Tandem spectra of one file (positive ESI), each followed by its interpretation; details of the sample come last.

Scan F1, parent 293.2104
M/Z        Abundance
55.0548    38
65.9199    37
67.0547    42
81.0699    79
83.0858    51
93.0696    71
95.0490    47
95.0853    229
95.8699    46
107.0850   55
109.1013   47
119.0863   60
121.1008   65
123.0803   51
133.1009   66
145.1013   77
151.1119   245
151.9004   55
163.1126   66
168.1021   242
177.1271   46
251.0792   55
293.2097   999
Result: Ion formula C18H29O3+; adduct and structure open. Estimated probability 1.00. Elutes at 6.1 min.
Peak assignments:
- 55.0548 C4H7+
- 67.0547 C5H7+
- 81.0699 C6H9+
- 83.0858 C6H11+
- 93.0696 C7H9+
- 95.0490 C6H7O+ (loss of C12H22O2)
- 95.0853 C7H11+ (loss of C11H18O3)
- 107.0850 C8H11+ (loss of C10H18O3)
- 109.1013 C8H13+ (loss of C10H16O3)
- 119.0863 C9H11+ (loss of C9H18O3)
- 121.1008 C9H13+ (loss of C9H16O3)
- 123.0803 C8H11O+ (loss of C10H18O2)
- 133.1009 C10H13+ (loss of C8H16O3)
- 145.1013 C11H13+ (loss of C7H16O3)
- 151.1119 C10H15O+ (loss of C8H14O2)
- 163.1126 C11H15O+ (loss of C7H14O2)
- 177.1271 C12H17O+ (loss of C6H12O2)
- 293.2097 C18H29O3+ precursor

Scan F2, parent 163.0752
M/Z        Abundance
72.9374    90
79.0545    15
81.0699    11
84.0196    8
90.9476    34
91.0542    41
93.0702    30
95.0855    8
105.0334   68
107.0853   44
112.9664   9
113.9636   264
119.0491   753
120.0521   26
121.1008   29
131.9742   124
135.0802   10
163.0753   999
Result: Ion formula C10H11O2+; adduct and structure open. Estimated probability 0.99. Elutes at 6.2 min.
Peak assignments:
- 91.0542 C7H7+ (loss of C3H4O2)
- 93.0702 C7H9+ (loss of C3H2O2)
- 105.0334 C7H5O+ (loss of C3H6O)
- 107.0853 C8H11+ (loss of C2O2)
- 119.0491 C8H7O+ (loss of C2H4O)
- 163.0753 C10H11O2+ precursor

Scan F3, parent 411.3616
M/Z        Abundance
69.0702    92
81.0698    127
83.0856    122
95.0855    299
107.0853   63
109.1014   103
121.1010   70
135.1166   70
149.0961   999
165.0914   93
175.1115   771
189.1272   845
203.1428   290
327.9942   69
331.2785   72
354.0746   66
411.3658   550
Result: Unassigned. Elutes at 6.2 min.

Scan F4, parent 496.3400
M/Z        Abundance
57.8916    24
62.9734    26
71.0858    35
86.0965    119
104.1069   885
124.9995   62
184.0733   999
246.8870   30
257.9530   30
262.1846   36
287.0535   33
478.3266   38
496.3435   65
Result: Lipid: LPC 16:0 (C24H50NO7P, [M+H]+). The spectrum gives chain length, not branching or attachment site. Elutes at 6.2 min.
Peak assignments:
- 86.0965 C5H12N+
- 104.1069 C5H14NO+
- 124.9995 C2H6O4P+
- 184.0733 C5H15NO4P+
- 496.3435 C24H51NO7P+ precursor

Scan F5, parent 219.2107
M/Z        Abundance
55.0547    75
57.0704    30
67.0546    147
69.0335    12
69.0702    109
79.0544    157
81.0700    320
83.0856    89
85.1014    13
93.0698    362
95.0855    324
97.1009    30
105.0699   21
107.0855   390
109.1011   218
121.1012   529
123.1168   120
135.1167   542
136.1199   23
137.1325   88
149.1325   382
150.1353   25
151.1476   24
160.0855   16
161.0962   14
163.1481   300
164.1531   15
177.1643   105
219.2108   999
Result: Ion formula C16H27+; adduct and structure open. Estimated probability 1.00. Elutes at 6.2 min.
Peak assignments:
- 55.0547 C4H7+ (loss of C12H20)
- 57.0704 C4H9+ (loss of C12H18)
- 67.0546 C5H7+ (loss of C11H20)
- 69.0702 C5H9+ (loss of C11H18)
- 79.0544 C6H7+ (loss of C10H20)
- 81.0700 C6H9+ (loss of C10H18)
- 83.0856 C6H11+ (loss of C10H16)
- 93.0698 C7H9+ (loss of C9H18)
- 95.0855 C7H11+ (loss of C9H16)
- 97.1009 C7H13+ (loss of C9H14)
- 107.0855 C8H11+ (loss of C8H16)
- 109.1011 C8H13+ (loss of C8H14)
- 121.1012 C9H13+ (loss of C7H14)
- 123.1168 C9H15+ (loss of C7H12)
- 135.1167 C10H15+ (loss of C6H12)
- 137.1325 C10H17+ (loss of C6H10)
- 149.1325 C11H17+ (loss of C5H10)
- 151.1476 C11H19+ (loss of C5H8)
- 163.1481 C12H19+ (loss of C4H8)
- 177.1643 C13H21+ (loss of C3H6)
- 219.2108 C16H27+ precursor

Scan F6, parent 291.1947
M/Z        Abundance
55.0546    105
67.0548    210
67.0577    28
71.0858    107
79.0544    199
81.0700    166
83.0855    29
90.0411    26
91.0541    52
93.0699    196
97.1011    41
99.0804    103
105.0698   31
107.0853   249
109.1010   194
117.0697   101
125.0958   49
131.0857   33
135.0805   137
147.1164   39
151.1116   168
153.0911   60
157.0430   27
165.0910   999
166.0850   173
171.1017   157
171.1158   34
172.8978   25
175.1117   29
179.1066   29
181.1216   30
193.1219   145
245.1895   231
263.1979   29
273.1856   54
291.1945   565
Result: Ion formula C18H27O3+; adduct and structure open. Estimated probability 1.00. Elutes at 6.2 min.
Peak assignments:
- 55.0546 C4H7+
- 67.0548 C5H7+
- 71.0858 C5H11+
- 79.0544 C6H7+
- 81.0700 C6H9+
- 91.0541 C7H7+
- 93.0699 C7H9+ (loss of C11H18O3)
- 97.1011 C7H13+ (loss of C11H14O3)
- 99.0804 C6H11O+ (loss of C12H16O2)
- 107.0853 C8H11+ (loss of C10H16O3)
- 109.1010 C8H13+ (loss of C10H14O3)
- 117.0697 C9H9+ (loss of C9H18O3)
- 125.0958 C8H13O+ (loss of C10H14O2)
- 135.0805 C9H11O+ (loss of C9H16O2)
- 151.1116 C10H15O+ (loss of C8H12O2)
- 153.0911 C9H13O2+ (loss of C9H14O)
- 165.0910 C10H13O2+ (loss of C8H14O)
- 171.1017 C9H15O3+ (loss of C9H12)
- 193.1219 C12H17O2+ (loss of C6H10O)
- 245.1895 C17H25O+ (loss of CH2O2)
- 273.1856 C18H25O2+ (loss of H2O)
- 291.1945 C18H27O3+ precursor

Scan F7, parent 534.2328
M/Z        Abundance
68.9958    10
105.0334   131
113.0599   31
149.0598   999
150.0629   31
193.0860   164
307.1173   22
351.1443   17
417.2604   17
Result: Ion C27H36NO10+, likely [M+NH4]+ of C27H32O10; structure open. Likely class: Benzene and substituted derivatives. Estimated probability 0.97. Elutes at 6.2 min.
Peak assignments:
- 105.0334 C7H5O+
- 149.0598 C9H9O2+
- 193.0860 C11H13O3+
Possible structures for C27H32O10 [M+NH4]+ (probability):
- O=C(CCCC(=O)OCCOCCOC(=O)c1ccccc1)OCCOCCOC(=O)c1ccccc1 (in silico), p=0.20
- not listed, p=0.80

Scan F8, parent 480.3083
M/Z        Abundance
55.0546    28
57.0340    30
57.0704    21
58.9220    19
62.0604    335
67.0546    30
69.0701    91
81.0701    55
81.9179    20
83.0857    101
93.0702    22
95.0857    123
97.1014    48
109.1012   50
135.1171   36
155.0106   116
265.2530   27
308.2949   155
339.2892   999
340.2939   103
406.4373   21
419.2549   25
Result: lysophosphatidylethanolamine; LPE 18:1; C23H46NO7P; [M+H]+. The chain is known only by its carbons and double bonds. Elutes at 6.3 min.
Peak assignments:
- 62.0604 C2H8NO+
- 69.0701 C5H9+
- 81.0701 C6H9+
- 83.0857 C6H11+
- 95.0857 C7H11+
- 97.1014 C7H13+
- 109.1012 C8H13+
- 155.0106 C3H8O5P+
- 308.2949 C20H38NO+ (loss of C3H9O6P)
- 339.2892 C21H39O3+ (loss of C2H8NO4P)

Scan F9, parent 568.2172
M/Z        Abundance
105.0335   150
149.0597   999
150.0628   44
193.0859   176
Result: Ion C30H34NO10+, likely [M+NH4]+ of C30H30O10; structure open. Estimated probability 0.99. Elutes at 6.5 min.
Peak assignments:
- 105.0335 C7H5O+
- 149.0597 C9H9O2+
- 193.0859 C11H13O3+
Possible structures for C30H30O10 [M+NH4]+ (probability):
- O=C(OCCOCCOC(=O)c1ccccc1C(=O)OCCOCCOC(=O)c1ccccc1)c1ccccc1 (in silico), p=0.19
- not listed, p=0.81

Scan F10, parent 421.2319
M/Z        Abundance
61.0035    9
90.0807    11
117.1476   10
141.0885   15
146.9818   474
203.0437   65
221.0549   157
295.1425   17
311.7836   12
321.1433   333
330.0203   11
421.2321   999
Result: Ion C18H39NaO7P+, likely [M+Na]+ of C18H39O7P; structure open. Likely class: Organic phosphoric acids and derivatives. Estimated probability 1.00. Elutes at 6.5 min.
Peak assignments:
- 146.9818 C2H5NaO4P+
- 203.0437 C6H13NaO4P+
- 221.0549 C6H15NaO5P+
- 321.1433 C12H27NaO6P+ (loss of C6H12O)
- 421.2321 C18H39NaO7P+ precursor
Possible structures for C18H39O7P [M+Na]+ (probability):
- Tri(butoxyethyl)phosphate, CCCCOCCOP(=O)(OCCOCCCC)OCCOCCCC, p=0.17
- not listed, p=0.83

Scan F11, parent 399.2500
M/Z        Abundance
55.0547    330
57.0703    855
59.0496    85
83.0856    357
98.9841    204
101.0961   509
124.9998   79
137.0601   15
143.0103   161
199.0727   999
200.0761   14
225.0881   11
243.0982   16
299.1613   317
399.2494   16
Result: [M+H]+ of C18H39O7P: Tri(butoxyethyl)phosphate, CCCCOCCOP(=O)(OCCOCCCC)OCCOCCCC. Likely class: Organic phosphoric acids and derivatives. Estimated probability 0.97. Elutes at 6.6 min.
Peak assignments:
- 55.0547 C4H7+
- 57.0703 C4H9+ (piece *CCCC)
- 59.0496 C3H7O+
- 83.0856 C6H11+
- 98.9841 H4O4P+
- 101.0961 C6H13O+ (piece *CCOCCCC)
- 124.9998 C2H6O4P+
- 143.0103 C2H8O5P+
- 199.0727 C6H16O5P+
- 299.1613 C12H28O6P+ (piece *OP(=O)(OCCOCCCC)OCCOCCCC)
- 399.2494 C18H40O7P+ precursor
Possible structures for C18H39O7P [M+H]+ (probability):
- Tri(butoxyethyl)phosphate, CCCCOCCOP(=O)(OCCOCCCC)OCCOCCCC, p=0.97
- not listed, p=0.03

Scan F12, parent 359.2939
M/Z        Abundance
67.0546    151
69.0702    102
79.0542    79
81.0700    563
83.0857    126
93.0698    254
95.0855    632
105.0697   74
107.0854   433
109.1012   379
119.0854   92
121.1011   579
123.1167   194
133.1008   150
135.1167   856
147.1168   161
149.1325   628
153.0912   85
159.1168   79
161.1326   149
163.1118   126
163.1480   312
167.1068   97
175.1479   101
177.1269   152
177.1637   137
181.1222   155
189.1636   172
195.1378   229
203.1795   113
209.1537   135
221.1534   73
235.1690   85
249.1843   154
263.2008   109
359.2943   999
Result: [M+H-H2O]+, C24H40O3, CC(CCC(=O)O)C1CCC2C3CCC4CC(O)CCC4(C)C3CCC12C, Lithocholic acid [level 2]. (Steroids and steroid derivatives). Elutes at 6.6 min.
Peak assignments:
- 67.0546 C5H7+
- 69.0702 C5H9+
- 79.0542 C6H7+
- 81.0700 C6H9+
- 83.0857 C6H11+
- 93.0698 C7H9+
- 95.0855 C7H11+
- 105.0697 C8H9+
- 107.0854 C8H11+
- 109.1012 C8H13+
- 119.0854 C9H11+
- 121.1011 C9H13+
- 123.1167 C9H15+
- 133.1008 C10H13+
- 135.1167 C10H15+
- 147.1168 C11H15+
- 149.1325 C11H17+
- 153.0912 C9H13O2+
- 159.1168 C12H15+
- 161.1326 C12H17+ (loss of C12H22O2)
- 163.1118 C11H15O+ (loss of C13H24O)
- 163.1480 C12H19+ (loss of C12H20O2)
- 167.1068 C10H15O2+ (loss of C14H24)
- 175.1479 C13H19+ (loss of C11H20O2)
- 177.1269 C12H17O+ (loss of C12H22O)
- 177.1637 C13H21+ (loss of C11H18O2)
- 181.1222 C11H17O2+ (loss of C13H22)
- 189.1636 C14H21+ (loss of C10H18O2)
- 195.1378 C12H19O2+ (loss of C12H20)
- 203.1795 C15H23+ (loss of C9H16O2)
- 209.1537 C13H21O2+ (loss of C11H18)
- 221.1534 C14H21O2+ (loss of C10H18)
- 235.1690 C15H23O2+ (loss of C9H16)
- 249.1843 C16H25O2+ (loss of C8H14)
- 263.2008 C17H27O2+ (loss of C7H12)
- 359.2943 C24H39O2+ precursor

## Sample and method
Species: Homo sapiens
Instrument: Q Exactive
Study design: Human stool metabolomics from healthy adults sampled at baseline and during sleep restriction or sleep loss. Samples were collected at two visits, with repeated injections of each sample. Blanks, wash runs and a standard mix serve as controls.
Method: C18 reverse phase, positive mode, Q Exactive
Extract: ethanol-water (9:1)
Treatment: sleep restriction/sleep loss
Material: stool
Time: visit 1
Data set: ONR Primary - Stool
Keywords: metabolomics, GNPS, Humans, Sleep
